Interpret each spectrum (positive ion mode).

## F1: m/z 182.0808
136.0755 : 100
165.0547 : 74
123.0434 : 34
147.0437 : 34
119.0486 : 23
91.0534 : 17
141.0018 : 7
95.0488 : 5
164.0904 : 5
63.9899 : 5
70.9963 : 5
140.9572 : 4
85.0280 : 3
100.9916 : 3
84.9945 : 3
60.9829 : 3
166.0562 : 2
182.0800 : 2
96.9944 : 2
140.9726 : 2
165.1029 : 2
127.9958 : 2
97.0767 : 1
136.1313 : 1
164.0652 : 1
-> C9H11NO3, seen as [M+H]+. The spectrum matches Tyrosine, NC(Cc1ccc(O)cc1)C(=O)O (MSI level 2). Retention time: 1.7 min.
Peak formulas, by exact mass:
- 182.0800 C9H12NO3+ (precursor)
- 165.0547 C9H9O3+ (loss of NH3)
- 147.0437 C9H7O2+ (loss of H2O + NH3)
- 136.0755 C8H10NO+ (loss of CH2O2)
- 123.0434 C7H7O2+ (loss of C2H5NO)
- 119.0486 C8H7O+ (loss of CH5NO2)
- 95.0488 C6H7O+ (loss of C3H5NO2)
- 91.0534 C7H7+ (loss of C2H5NO3)

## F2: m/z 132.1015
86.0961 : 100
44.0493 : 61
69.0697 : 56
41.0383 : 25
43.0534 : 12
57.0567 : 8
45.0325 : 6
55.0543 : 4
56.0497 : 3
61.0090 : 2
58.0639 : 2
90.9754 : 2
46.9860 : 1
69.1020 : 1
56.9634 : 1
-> Level 3: C6H13NO2 | [M+H]+ | Isoleucine or isomer | CCC(C)C(N)C(=O)O Ambiguous: Norleucine (CCCCC(N)C(=O)O) fits too. Retention time: 1.7 min.
Peak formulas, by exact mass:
- 86.0961 C5H12N+ (loss of CH2O2)
- 69.0697 C5H9+ (loss of CH5NO2)
- 56.0497 C3H6N+ (loss of C3H8O2)
- 55.0543 C4H7+ (loss of C2H7NO2)
- 45.0325 C2H5O+ (loss of C4H9NO)
- 44.0493 C2H6N+ (loss of C4H8O2)
- 41.0383 C3H5+ (loss of C3H9NO2)

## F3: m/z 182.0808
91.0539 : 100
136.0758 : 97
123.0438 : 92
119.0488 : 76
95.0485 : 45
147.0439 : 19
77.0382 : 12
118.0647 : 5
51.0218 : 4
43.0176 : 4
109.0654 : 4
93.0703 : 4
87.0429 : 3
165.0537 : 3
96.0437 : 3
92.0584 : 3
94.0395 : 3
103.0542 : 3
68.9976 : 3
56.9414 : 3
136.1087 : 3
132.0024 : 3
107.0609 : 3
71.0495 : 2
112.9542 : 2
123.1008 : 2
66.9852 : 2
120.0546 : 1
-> C9H11NO3, seen as [M+H]+. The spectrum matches Tyrosine, O=C(O)C(N)Cc1ccc(O)cc1 (MSI level 2). Retention time: 1.7 min.
Peak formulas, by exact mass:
- 147.0439 C9H7O2+ (loss of H2O + NH3)
- 136.0758 C8H10NO+ tyrosine immonium
- 123.0438 C7H7O2+ (loss of C2H5NO)
- 119.0488 C8H7O+ (loss of CH5NO2)
- 118.0647 C8H8N+ (loss of CH2O2 + H2O)
- 103.0542 C8H7+ (loss of CH5NO3)
- 95.0485 C6H7O+ (loss of C3H5NO2)
- 91.0539 C7H7+ benzyl/tropylium

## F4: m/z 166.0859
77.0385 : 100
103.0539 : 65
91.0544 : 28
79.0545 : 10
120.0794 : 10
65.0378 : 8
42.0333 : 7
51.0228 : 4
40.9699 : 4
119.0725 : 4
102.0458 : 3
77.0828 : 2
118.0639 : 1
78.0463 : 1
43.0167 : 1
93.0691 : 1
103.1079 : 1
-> [M+H]+ of Phenylalanine (C9H11NO2); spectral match. NC(Cc1ccccc1)C(=O)O. Retention time: 2.2 min.
Peak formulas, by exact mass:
- 103.0539 C8H7+ (loss of CH5NO2)
- 93.0691 C7H9+ (loss of C2H3NO2)
- 91.0544 C7H7+ benzyl/tropylium
- 79.0545 C6H7+ (loss of C3H5NO2)
- 77.0385 C6H5+ phenyl
- 65.0378 C5H5+
- 51.0228 C4H3+
- 42.0333 C2H4N+

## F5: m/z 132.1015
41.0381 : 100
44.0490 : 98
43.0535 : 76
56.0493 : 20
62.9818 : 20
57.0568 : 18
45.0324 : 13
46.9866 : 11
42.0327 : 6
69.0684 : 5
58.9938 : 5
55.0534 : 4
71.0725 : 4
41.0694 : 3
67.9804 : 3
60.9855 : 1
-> Likely formula C6H13NO2 ([M+H]+, ion C6H14NO2+). Class: Carboxylic acids and derivatives. Retention time: 1.7 min.
Peak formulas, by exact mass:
- 56.0493 C3H6N+ (loss of C3H8O2)
- 55.0534 C4H7+ (loss of C2H7NO2)
- 44.0490 C2H6N+ (loss of C4H8O2)
- 43.0535 C3H7+ (loss of C3H7NO2)
- 41.0381 C3H5+ (loss of C3H9NO2)
Possible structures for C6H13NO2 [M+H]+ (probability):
- Leucine, CC(C)CC(N)C(=O)O 0.40
- Isoleucine, CCC(C)C(N)C(=O)O 0.20
- not listed 0.40

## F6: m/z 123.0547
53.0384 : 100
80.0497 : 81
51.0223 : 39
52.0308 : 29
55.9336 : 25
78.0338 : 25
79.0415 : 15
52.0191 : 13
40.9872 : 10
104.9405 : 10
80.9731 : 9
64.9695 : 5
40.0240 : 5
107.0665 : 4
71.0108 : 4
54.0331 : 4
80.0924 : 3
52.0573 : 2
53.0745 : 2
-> Formula C6H6N2O, ion [M+H]+. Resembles Nicotinamide (N=C(O)c1cccnc1) but not peak for peak; possibly an isomer. Retention time: 1.7 min.
Peak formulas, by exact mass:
- 80.0497 C5H6N+ (loss of HNCO)
- 79.0415 C5H5N+•
- 78.0338 C5H4N+ (loss of CH3NO)
- 53.0384 C4H5+ (loss of C2H2N2O)
- 52.0191 C3H2N+ (loss of C3H5NO)
- 51.0223 C4H3+ (loss of C2H4N2O)

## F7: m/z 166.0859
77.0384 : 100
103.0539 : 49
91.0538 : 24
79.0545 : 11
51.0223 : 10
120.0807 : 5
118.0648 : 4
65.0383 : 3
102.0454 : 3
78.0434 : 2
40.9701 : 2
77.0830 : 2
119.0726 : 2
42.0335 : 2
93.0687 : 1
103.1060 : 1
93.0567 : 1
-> C9H11NO2, seen as [M+H]+. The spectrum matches Phenylalanine, C(N)(Cc1ccccc1)C(=O)O (MSI level 2). Retention time: 2.2 min.
Peak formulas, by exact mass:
- 120.0807 C8H10N+ phenylalanine immonium
- 118.0648 C8H8N+ (loss of CH4O2)
- 103.0539 C8H7+ (loss of CH5NO2)
- 91.0538 C7H7+ benzyl/tropylium
- 79.0545 C6H7+ (loss of C3H5NO2)
- 77.0384 C6H5+ phenyl
- 65.0383 C5H5+
- 51.0223 C4H3+
- 42.0335 C2H4N+

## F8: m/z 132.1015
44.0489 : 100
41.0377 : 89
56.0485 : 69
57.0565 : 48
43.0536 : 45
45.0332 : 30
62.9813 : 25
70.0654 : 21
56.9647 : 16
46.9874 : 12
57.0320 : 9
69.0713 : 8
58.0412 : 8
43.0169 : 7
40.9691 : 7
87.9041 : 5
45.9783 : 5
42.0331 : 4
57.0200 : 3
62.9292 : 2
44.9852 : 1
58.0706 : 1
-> Likely formula C6H13NO2 ([M+H]+, ion C6H14NO2+). Class: Carboxylic acids and derivatives. Retention time: 1.7 min.
Peak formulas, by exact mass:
- 70.0654 C4H8N+ (loss of C2H6O2)
- 56.0485 C3H6N+ (loss of C3H8O2)
- 45.0332 C2H5O+ (loss of C4H9NO)
- 44.0489 C2H6N+ (loss of C4H8O2)
- 43.0536 C3H7+ (loss of C3H7NO2)
- 43.0169 C2H3O+ (loss of C4H11NO)
- 41.0377 C3H5+ (loss of C3H9NO2)
Possible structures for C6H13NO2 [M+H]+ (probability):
- Leucine, CC(C)CC(N)C(=O)O 0.39
- Isoleucine, CCC(C)C(N)C(=O)O 0.20
- not listed 0.41

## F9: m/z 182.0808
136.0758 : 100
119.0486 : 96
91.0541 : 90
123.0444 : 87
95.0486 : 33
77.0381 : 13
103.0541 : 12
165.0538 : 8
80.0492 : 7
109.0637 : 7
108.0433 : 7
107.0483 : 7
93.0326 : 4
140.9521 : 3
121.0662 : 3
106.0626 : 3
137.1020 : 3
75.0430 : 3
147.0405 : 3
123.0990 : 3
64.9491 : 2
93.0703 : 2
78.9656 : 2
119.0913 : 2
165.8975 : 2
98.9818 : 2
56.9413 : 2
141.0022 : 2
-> Putatively Tyrosine (C9H11NO3, [M+H]+): NC(Cc1ccc(O)cc1)C(=O)O. Retention time: 1.7 min.
Peak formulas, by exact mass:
- 136.0758 C8H10NO+ tyrosine immonium
- 123.0444 C7H7O2+ (loss of C2H5NO)
- 119.0486 C8H7O+ (loss of CH5NO2)
- 107.0483 C7H7O+ hydroxybenzyl
- 95.0486 C6H7O+ (loss of C3H5NO2)
- 91.0541 C7H7+ benzyl/tropylium
- 77.0381 C6H5+ phenyl

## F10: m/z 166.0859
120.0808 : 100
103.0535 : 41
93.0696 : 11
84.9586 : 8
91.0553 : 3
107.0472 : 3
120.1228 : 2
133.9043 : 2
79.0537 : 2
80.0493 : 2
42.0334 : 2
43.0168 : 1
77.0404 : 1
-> [M+H]+ of Phenylalanine (C9H11NO2); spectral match. NC(Cc1ccccc1)C(=O)O. Retention time: 2.1 min.
Peak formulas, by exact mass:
- 120.0808 C8H10N+ phenylalanine immonium
- 103.0535 C8H7+ (loss of CH5NO2)
- 93.0696 C7H9+ (loss of C2H3NO2)
- 79.0537 C6H7+ (loss of C3H5NO2)

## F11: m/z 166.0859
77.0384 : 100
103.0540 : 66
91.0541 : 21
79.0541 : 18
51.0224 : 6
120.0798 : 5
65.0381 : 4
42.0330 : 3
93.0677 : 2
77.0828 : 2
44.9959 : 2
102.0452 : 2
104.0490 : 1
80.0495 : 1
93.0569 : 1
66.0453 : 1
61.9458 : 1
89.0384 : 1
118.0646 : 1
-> Phenylalanine, C9H11NO2, [M+H]+, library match (level 2). SMILES NC(Cc1ccccc1)C(=O)O. Retention time: 2.2 min.
Peak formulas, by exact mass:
- 120.0798 C8H10N+ phenylalanine immonium
- 118.0646 C8H8N+ (loss of CH4O2)
- 103.0540 C8H7+ (loss of CH5NO2)
- 91.0541 C7H7+ benzyl/tropylium
- 79.0541 C6H7+ (loss of C3H5NO2)
- 77.0384 C6H5+ phenyl
- 65.0381 C5H5+
- 51.0224 C4H3+
- 42.0330 C2H4N+

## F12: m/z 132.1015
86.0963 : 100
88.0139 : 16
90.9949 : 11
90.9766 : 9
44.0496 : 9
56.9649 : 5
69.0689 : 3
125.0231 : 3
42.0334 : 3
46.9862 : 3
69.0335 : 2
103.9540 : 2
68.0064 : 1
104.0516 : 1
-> Likely formula C6H13NO2 ([M+H]+, ion C6H14NO2+). Class: Carboxylic acids and derivatives. Retention time: 2.1 min.
Peak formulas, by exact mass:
- 86.0963 C5H12N+ (loss of CH2O2)
- 44.0496 C2H6N+ (loss of C4H8O2)
Possible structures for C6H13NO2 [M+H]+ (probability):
- Leucine, CC(C)CC(N)C(=O)O 0.43
- Isoleucine, CCC(C)C(N)C(=O)O 0.04
- not listed 0.53

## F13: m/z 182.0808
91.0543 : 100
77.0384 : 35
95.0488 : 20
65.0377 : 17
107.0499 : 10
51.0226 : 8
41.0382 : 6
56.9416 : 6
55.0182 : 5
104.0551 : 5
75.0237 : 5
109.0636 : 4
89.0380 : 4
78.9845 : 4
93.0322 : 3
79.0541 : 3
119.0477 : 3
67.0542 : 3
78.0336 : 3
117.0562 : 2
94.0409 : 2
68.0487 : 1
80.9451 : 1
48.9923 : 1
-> Tentative: Tyrosine (C9H11NO3, [M+H]+), NC(Cc1ccc(O)cc1)C(=O)O, or a close isomer. Retention time: 1.7 min.
Peak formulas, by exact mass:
- 107.0499 C7H7O+ (loss of C2H5NO2)
- 95.0488 C6H7O+ (loss of C3H5NO2)
- 91.0543 C7H7+ (loss of C2H5NO3)
- 79.0541 C6H7+
- 77.0384 C6H5+
- 65.0377 C5H5+
- 51.0226 C4H3+

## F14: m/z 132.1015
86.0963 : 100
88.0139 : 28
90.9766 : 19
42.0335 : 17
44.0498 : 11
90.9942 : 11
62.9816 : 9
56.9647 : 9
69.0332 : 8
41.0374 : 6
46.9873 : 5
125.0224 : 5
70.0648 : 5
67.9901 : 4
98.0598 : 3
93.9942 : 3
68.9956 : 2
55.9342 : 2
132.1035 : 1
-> Likely formula C6H13NO2 ([M+H]+, ion C6H14NO2+). Class: Carboxylic acids and derivatives. Retention time: 2.1 min.
Peak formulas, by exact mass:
- 86.0963 C5H12N+ (loss of CH2O2)
- 70.0648 C4H8N+ (loss of C2H6O2)
- 69.0332 C4H5O+ (loss of C2H9NO)
- 44.0498 C2H6N+ (loss of C4H8O2)
- 42.0335 C2H4N+ (loss of C4H10O2)
Possible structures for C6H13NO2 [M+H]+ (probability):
- Leucine, CC(C)CC(N)C(=O)O 0.42
- Isoleucine, CCC(C)C(N)C(=O)O 0.04
- not listed 0.54

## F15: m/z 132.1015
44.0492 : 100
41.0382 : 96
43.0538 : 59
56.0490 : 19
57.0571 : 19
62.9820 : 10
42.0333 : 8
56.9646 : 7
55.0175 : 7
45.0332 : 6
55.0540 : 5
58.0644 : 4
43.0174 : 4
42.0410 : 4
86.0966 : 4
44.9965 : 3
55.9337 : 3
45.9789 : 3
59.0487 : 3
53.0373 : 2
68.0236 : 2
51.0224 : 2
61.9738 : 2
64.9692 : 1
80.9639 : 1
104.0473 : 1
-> Likely formula C6H13NO2 ([M+H]+, ion C6H14NO2+). Retention time: 2.0 min.
Peak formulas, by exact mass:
- 56.0490 C3H6N+ (loss of C3H8O2)
- 55.0540 C4H7+ (loss of C2H7NO2)
- 55.0175 C3H3O+ (loss of C3H11NO)
- 45.0332 C2H5O+ (loss of C4H9NO)
- 44.0492 C2H6N+ (loss of C4H8O2)
- 43.0538 C3H7+ (loss of C3H7NO2)
- 42.0333 C2H4N+ (loss of C4H10O2)
- 41.0382 C3H5+ (loss of C3H9NO2)
Possible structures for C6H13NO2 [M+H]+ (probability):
- Leucine, CC(C)CC(N)C(=O)O 0.40
- Isoleucine, CCC(C)C(N)C(=O)O 0.20
- not listed 0.40

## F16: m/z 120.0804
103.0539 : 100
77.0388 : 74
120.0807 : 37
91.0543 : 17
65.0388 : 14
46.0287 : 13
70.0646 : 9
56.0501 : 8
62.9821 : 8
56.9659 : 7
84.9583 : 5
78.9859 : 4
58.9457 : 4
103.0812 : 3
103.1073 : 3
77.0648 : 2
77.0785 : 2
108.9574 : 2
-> The ion is C8H10N+. Possibly formed in the source. Retention time: 2.2 min.
Peak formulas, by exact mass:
- 120.0807 C8H10N+ (precursor)
- 103.0539 C8H7+ (loss of NH3)
- 91.0543 C7H7+ (loss of CH3N)
- 77.0388 C6H5+ (loss of C2H5N)
- 70.0646 C4H8N+ (loss of C4H2)
- 65.0388 C5H5+ (loss of C3H5N)
- 56.0501 C3H6N+ (loss of C5H4)

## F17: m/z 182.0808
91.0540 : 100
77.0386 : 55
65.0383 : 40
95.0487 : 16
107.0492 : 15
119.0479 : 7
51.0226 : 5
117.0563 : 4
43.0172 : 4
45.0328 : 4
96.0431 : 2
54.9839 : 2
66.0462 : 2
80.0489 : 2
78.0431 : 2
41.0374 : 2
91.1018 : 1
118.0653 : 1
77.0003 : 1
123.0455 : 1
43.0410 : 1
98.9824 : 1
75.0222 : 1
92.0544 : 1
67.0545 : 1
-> The ion is C9H12NO3+. Retention time: 1.7 min.
Peak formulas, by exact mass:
- 107.0492 C7H7O+ (loss of C2H5NO2)
- 95.0487 C6H7O+ (loss of C3H5NO2)
- 91.0540 C7H7+ (loss of C2H5NO3)
- 77.0386 C6H5+
- 65.0383 C5H5+
- 51.0226 C4H3+

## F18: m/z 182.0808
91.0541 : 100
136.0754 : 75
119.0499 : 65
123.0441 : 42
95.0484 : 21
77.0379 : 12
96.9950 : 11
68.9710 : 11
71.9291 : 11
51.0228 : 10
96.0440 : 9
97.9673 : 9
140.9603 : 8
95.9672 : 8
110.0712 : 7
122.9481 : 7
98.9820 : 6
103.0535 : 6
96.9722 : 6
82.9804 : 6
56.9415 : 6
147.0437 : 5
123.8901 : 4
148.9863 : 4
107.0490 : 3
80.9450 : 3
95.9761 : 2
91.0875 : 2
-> Formula C9H11NO3, ion [M+H]+. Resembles Tyrosine (NC(Cc1ccc(O)cc1)C(=O)O) but not peak for peak; possibly an isomer. Retention time: 1.8 min.
Peak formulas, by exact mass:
- 136.0754 C8H10NO+ (loss of CH2O2)
- 123.0441 C7H7O2+ (loss of C2H5NO)
- 119.0499 C8H7O+ (loss of CH5NO2)
- 107.0490 C7H7O+ (loss of C2H5NO2)
- 95.0484 C6H7O+ (loss of C3H5NO2)
- 91.0541 C7H7+ (loss of C2H5NO3)
- 77.0379 C6H5+

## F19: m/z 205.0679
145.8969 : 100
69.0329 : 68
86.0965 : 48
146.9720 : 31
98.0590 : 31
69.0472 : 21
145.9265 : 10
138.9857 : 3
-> Unassigned. Retention time: 1.6 min.

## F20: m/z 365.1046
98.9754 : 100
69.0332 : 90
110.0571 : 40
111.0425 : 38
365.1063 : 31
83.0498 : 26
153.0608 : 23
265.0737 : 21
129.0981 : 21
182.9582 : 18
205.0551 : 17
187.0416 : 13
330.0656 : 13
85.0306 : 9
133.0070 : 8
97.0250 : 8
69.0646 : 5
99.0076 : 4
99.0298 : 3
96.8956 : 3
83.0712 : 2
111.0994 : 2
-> No annotation. Retention time: 1.5 min.

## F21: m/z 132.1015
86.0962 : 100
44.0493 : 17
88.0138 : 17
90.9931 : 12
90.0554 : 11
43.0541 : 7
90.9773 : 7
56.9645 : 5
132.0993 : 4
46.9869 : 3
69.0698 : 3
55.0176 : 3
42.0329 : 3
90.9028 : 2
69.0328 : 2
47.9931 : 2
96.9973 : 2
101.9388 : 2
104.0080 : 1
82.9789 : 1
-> Likely formula C6H13NO2 ([M+H]+, ion C6H14NO2+). Class: Carboxylic acids and derivatives. Retention time: 1.9 min.
Peak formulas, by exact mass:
- 90.0554 C3H8NO2+ (loss of C3H6)
- 86.0962 C5H12N+ (loss of CH2O2)
- 44.0493 C2H6N+ (loss of C4H8O2)
- 43.0541 C3H7+ (loss of C3H7NO2)
Possible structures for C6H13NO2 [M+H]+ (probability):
- Leucine, CC(C)CC(N)C(=O)O 0.42
- Isoleucine, CCC(C)C(N)C(=O)O 0.04
- not listed 0.54

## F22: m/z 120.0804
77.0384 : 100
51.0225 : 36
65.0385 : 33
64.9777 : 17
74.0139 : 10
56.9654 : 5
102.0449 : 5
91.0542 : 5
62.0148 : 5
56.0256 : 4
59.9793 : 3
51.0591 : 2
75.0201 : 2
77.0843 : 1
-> The ion is C8H10N+. Possibly formed in the source. Retention time: 2.2 min.
Peak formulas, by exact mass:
- 91.0542 C7H7+ (loss of CH3N)
- 77.0384 C6H5+ (loss of C2H5N)
- 65.0385 C5H5+ (loss of C3H5N)
- 51.0225 C4H3+ (loss of C4H7N)

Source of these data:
Sample origin: Aspergillus section Flavi
MS platform: Agilent Quadrupole Time-of-Flight LC/MS
Time: 7 days
Material: agar culture plugs
Medium: Czapek yeast agar (CYA)
Extract: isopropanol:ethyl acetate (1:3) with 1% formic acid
Data set: Chemodiversity in Aspergillus section Flavi
